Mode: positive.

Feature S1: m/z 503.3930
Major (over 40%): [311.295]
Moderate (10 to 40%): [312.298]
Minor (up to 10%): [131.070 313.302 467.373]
Likely formula C28H54O7 ([M+H]+, ion C28H55O7+). (p = 0.99). Elutes at 8.6 min.
Peak formulas, by exact mass: m/z 131.070 C6H11O3+; m/z 311.295 C20H39O2+
Possible structures for C28H54O7 [M+H]+ (probability): CCCCCCCCCCCCCCCCCC(=O)OCCOCCOCCOCCC(=O)OC 13%; CCCCCCCCCCCCCCCCCC(=O)OCCOCCOCCOCCOC(C)=O 7%; something else 80%

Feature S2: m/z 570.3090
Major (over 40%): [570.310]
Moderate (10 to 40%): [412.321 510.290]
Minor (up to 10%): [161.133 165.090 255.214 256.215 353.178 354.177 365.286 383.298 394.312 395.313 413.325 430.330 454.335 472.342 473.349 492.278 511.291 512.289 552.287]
Likely formula C29H47NO8S ([M+H]+, ion C29H48NO8S+). (p = 0.91). Elutes at 4.0 min.
Peak formulas, by exact mass: m/z 161.133 C12H17+; m/z 255.214 C16H31S+; m/z 353.178 C19H29O4S+; m/z 383.298 C23H43O2S+; m/z 394.312 C27H40NO+; m/z 412.321 C27H42NO2+; m/z 454.335 C26H48NO3S+; m/z 472.342 C29H46NO4+; m/z 492.278 C27H42NO5S+; m/z 510.290 C27H44NO6S+; m/z 570.310 precursor

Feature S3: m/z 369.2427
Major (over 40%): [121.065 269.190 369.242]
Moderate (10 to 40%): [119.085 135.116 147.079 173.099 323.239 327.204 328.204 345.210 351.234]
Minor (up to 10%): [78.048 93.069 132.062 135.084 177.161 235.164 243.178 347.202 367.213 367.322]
The ion is C24H33O3+. (p = 0.97). Elutes at 5.5 min.
Peak formulas, by exact mass: m/z 93.069 C7H9+; m/z 119.085 C9H11+; m/z 121.065 C8H9O+; m/z 135.116 C10H15+; m/z 269.190 C19H25O+; m/z 328.204 C21H28O3+•; m/z 351.234 C24H31O2+; m/z 369.242 precursor
Possible structures for C24H32O3 [M+H]+ (probability): CCC=CCOC1CC2C(CCC3(C)C(=O)CCC23)C2(C)C=CC(=O)C=C12 15%; C=C(C)C(=O)OC1(C)CCC2C3CCC4=CC(=O)C=CC4(C)C3CCC21C 12%; something else 73%

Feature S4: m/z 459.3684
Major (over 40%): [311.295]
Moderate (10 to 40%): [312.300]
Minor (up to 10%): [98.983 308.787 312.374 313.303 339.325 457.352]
Likely formula C26H50O6 ([M+H]+, ion C26H51O6+). (p = 0.96). Elutes at 8.7 min.
Peak formulas, by exact mass: m/z 311.295 C20H39O2+
Possible structures for C26H50O6 [M+H]+ (probability): 2-[2-(2-acetyloxyethoxy)ethoxy]ethyl octadecanoate, CCCCCCCCCCCCCCCCCC(=O)OCCOCCOCCOC(C)=O 13%; 2-[2-(3-methoxy-3-oxopropoxy)ethoxy]ethyl octadecanoate, CCCCCCCCCCCCCCCCCC(=O)OCCOCCOCCC(=O)OC 4%; something else 83%

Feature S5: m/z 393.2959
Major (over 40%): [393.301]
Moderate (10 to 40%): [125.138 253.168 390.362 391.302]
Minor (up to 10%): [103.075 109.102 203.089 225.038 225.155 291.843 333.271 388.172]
Unknown. Elutes at 7.8 min.

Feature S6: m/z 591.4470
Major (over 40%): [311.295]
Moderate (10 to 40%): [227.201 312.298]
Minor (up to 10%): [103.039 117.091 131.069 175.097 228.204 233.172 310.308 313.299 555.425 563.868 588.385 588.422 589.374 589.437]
The ion is C32H63O9+. (p = 0.99). Elutes at 8.6 min.
Peak formulas, by exact mass: m/z 227.201 C14H27O2+; m/z 311.295 C20H39O2+

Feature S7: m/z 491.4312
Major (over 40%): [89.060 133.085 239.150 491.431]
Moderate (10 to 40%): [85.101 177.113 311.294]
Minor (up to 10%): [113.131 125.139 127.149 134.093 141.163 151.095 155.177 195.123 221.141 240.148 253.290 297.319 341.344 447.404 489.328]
Likely formula C28H58O6 ([M+H]+, ion C28H59O6+). (p = 0.97). Elutes at 8.5 min.
Peak formulas, by exact mass: m/z 85.101 C6H13+; m/z 127.149 C9H19+; m/z 195.123 C8H19O5+; m/z 239.150 C10H23O6+; m/z 253.290 C18H37+; m/z 491.431 precursor
Possible structures for C28H58O6 [M+H]+ (probability): 2-[2-[2-[2-(2-octadecoxyethoxy)ethoxy]ethoxy]ethoxy]ethanol, CCCCCCCCCCCCCCCCCCOCCOCCOCCOCCOCCO 46%; something else 54%

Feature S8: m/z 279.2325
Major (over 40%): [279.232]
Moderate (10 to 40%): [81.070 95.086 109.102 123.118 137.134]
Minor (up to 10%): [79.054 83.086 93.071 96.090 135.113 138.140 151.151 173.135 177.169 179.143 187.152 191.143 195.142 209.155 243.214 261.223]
The ion is C18H31O2+. (p = 1.00). Elutes at 6.9 min.
Peak formulas, by exact mass: m/z 79.054 C6H7+; m/z 81.070 C6H9+; m/z 83.086 C6H11+; m/z 95.086 C7H11+; m/z 109.102 C8H13+; m/z 123.118 C9H15+; m/z 137.134 C10H17+; m/z 179.143 C12H19O+; m/z 191.143 C13H19O+; m/z 209.155 C13H21O2+; m/z 279.232 precursor

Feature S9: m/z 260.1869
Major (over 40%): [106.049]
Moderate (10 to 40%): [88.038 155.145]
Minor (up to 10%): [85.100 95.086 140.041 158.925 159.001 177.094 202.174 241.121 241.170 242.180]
The ion is C13H26NO4+. (p = 0.94). Elutes at 4.4 min.
Peak formulas, by exact mass: m/z 106.049 C3H8NO3+

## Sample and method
Species: Homo sapiens
MS platform: maXis impact HD
Study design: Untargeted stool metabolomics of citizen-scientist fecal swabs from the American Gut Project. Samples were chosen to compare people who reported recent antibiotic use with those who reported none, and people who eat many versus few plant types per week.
Material: stool (fecal swab)
Method: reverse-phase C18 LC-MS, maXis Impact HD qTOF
Extract: 90% ethanol-water
Study: American Gut Phase 1 - Metabolomics
Repository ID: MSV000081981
